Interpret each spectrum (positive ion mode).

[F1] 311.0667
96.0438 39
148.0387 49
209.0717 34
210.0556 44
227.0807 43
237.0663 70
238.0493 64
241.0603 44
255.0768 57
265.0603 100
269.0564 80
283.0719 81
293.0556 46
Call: Peaks explained: 265.0603 C15H9N2O3+, 237.0663 C14H9N2O2+. Ion formula C16H11N2O5+; adduct and structure open.

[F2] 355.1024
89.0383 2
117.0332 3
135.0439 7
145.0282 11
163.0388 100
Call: Marker ions: 163.0388 caffeoyl acylium. Neutral formula C16H18O9 ([M+H]+); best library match Chlorogenic Acid, SMILES O=C(C=Cc1ccc(O)c(O)c1)OC1CC(O)(C(=O)O)CC(O)C1O. The spectrum does not separate it from Cryptochlorogenic acid (O=C(C=Cc1ccc(O)c(O)c1)OC1C(O)CC(O)(C(=O)O)CC1O). Belongs to Organooxygen compounds.

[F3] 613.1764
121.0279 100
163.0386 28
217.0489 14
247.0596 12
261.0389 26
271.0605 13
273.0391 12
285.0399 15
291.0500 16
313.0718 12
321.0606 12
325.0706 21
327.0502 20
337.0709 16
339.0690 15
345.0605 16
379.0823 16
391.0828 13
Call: Main product ions: 325.0706 C18H13O6+, 261.0389 C13H9O6+, 163.0386 C9H7O3+, 121.0279 C7H5O2+. Ion C27H33O16+, likely [M+H]+ of C27H32O16; structure open.
Ranked candidates for C27H32O16 [M+H]+: O=C(CC(=O)c1c(O)c(C2OC(CO)C(O)C(O)C2O)c(O)c(C2OC(CO)C(O)C(O)C2O)c1O)c1ccc(O)cc1: 0.48 | O=C1CC(O)(c2ccc(O)cc2)Oc2c1c(O)c(C1OC(CO)C(O)C(O)C1O)c(O)c2C1OC(CO)C(O)C(O)C1O: 0.11 | not listed: 0.41

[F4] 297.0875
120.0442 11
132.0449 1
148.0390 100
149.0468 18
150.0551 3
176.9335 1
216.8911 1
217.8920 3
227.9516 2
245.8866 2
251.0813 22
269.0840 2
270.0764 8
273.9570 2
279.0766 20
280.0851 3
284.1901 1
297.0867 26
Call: Assigned ions: 251.0813 C15H11N2O2+, 148.0390 C8H6NO2+. Ion formula C16H13N2O4+; adduct and structure open.

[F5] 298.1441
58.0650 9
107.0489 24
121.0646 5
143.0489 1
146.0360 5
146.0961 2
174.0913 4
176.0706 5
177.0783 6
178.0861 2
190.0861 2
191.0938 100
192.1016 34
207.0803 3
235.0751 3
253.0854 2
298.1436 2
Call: Fragment formulas: 192.1016 C11H14NO2+, 176.0706 C10H10NO2+, 121.0646 C8H9O+, 107.0489 C7H7O+, 58.0650 C3H8N+. Ion formula C18H20NO3+; adduct and structure open.

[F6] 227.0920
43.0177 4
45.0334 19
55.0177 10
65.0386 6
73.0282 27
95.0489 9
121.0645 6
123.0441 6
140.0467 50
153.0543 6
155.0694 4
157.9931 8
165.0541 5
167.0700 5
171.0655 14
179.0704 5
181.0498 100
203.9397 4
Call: Fragments: 181.0498 C9H9O4+, 171.0655 C8H11O4+, 95.0489 C6H7O+, 73.0282 C3H5O2+, 55.0177 C3H3O+, 45.0334 C2H5O+. Ion C11H15O5+, likely [M+H]+ of C11H14O5; structure open. Likely class: Organooxygen compounds.
Ranked candidates for C11H14O5 [M+H]+: COc1cc(C(=O)CCO)cc(OC)c1O: 0.49 | 3-hydroxy-1-(3-hydroxy-4,5-dimethoxyphenyl)propan-1-one, COc1cc(C(=O)CCO)cc(O)c1OC: 0.04 | not listed: 0.47

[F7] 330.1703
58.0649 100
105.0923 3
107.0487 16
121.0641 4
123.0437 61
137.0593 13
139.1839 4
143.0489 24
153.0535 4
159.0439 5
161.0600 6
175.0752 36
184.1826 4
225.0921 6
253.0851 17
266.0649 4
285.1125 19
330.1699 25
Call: Peaks explained: 123.0437 C7H7O2+, 58.0649 C3H8N+. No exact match. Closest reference: Lotusine, COc1cc2c(cc1O)CC[N+](C)(C)C2Cc1ccc(O)cc1 ([M]+ 314.1751), shifted by +15.9949 (+O). That gives C19H24NO4+. Reads as an extra oxygen (hydroxylated or oxidized form). The formula is firmer than the structure.

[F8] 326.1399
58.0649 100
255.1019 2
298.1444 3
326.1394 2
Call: Ion formula C19H20NO4+; adduct and structure open.

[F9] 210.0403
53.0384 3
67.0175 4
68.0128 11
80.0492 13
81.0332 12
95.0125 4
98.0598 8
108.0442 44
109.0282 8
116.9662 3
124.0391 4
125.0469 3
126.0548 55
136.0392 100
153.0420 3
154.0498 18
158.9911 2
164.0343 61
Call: Fragment formulas: 164.0343 C8H6NO3+, 136.0392 C7H6NO2+. Ion C9H8NO5+, likely [M+H]+ of C9H7NO5; structure open.

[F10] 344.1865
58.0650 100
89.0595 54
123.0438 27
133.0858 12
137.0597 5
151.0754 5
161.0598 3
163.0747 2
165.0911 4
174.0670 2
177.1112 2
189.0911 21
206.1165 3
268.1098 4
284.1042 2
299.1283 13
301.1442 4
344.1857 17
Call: Assigned ions: 123.0438 C7H7O2+, 58.0650 C3H8N+. Ion formula C20H26NO4+; adduct and structure open. Likely class: Isoquinolines and derivatives.

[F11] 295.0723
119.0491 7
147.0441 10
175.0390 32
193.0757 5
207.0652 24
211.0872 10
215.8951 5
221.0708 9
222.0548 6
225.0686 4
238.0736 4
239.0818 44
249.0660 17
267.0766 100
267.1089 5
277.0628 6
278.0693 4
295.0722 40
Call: Assigned ions: 267.0766 C15H11N2O3+, 239.0818 C14H11N2O2+. Ion formula C16H11N2O4+; adduct and structure open. Likely class: Indoles and derivatives.
Ranked candidates for C16H10N2O4 [M+H]+: 3-(5,6-dihydroxy-1H-indol-3-yl)-1H-indole-5,6-dione, O=C1C=c2[nH]cc(-c3c[nH]c4cc(O)c(O)cc34)c2=CC1=O: 0.12 | 4-(5,6-dihydroxy-1H-indol-2-yl)-1H-indole-5,6-dione, O=C1C=c2[nH]ccc2=C(c2cc3cc(O)c(O)cc3[nH]2)C1=O: 0.12 | 2-(5,6-dihydroxy-1H-indol-2-yl)-1H-indole-5,6-dione, O=C1C=c2cc(-c3cc4cc(O)c(O)cc4[nH]3)[nH]c2=CC1=O: 0.12 | 2-(5,6-dihydroxy-1H-indol-7-yl)-1H-indole-5,6-dione, O=C1C=c2cc(-c3c(O)c(O)cc4cc[nH]c34)[nH]c2=CC1=O: 0.08 | 2-(3,5-dihydroxy-1H-indol-2-yl)-5-hydroxyindol-3-one, O=C1C(c2[nH]c3ccc(O)cc3c2O)=Nc2ccc(O)cc21: 0.06 | not listed: 0.50

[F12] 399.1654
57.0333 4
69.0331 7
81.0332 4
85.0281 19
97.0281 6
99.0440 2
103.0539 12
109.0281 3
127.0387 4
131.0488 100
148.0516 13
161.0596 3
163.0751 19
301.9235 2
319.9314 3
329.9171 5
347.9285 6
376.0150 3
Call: Fragment formulas: 163.0751 C10H11O2+, 131.0488 C9H7O+. Ion formula C19H27O9+; adduct and structure open.
